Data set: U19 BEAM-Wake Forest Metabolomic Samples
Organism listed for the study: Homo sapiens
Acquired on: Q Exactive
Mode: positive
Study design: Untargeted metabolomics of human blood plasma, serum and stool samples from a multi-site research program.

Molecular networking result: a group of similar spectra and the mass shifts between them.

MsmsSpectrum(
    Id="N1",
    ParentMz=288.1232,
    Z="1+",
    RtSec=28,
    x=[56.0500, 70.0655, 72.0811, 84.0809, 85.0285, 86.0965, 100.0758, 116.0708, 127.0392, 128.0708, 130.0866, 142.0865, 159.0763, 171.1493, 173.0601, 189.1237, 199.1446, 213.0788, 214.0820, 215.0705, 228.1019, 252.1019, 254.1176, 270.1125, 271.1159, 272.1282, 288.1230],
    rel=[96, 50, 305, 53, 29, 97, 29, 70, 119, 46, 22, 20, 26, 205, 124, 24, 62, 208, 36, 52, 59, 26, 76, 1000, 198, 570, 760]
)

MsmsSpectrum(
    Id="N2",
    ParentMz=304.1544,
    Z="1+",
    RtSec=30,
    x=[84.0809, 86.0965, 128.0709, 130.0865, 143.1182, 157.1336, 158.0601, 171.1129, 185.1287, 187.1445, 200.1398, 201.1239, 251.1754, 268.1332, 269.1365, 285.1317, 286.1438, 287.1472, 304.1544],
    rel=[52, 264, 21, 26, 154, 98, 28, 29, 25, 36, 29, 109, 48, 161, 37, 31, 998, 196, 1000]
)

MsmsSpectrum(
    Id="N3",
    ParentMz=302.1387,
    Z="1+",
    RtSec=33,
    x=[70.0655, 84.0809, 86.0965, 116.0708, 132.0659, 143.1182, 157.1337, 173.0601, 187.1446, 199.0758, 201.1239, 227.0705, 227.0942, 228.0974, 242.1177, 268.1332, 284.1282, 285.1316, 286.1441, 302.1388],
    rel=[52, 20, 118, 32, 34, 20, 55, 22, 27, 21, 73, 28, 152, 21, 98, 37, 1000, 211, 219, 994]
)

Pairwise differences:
N3 vs N1: delta m/z 14.0155, +CH2
N2 vs N3: delta m/z 2.0157, +H2

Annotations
N3: Tentative: Oxymorphone (C17H19NO4, [M+H]+), CN1CCC23c4c5ccc(O)c4OC2C(=O)CCC3(O)C1C5, or a close isomer. Belongs to Phenanthrenes and derivatives.
N1: Ion C16H18NO4+, likely [M+H]+ of C16H17NO4; structure open.
N2: Ion C17H22NO4+, likely [M+H]+ of C17H21NO4; structure open.
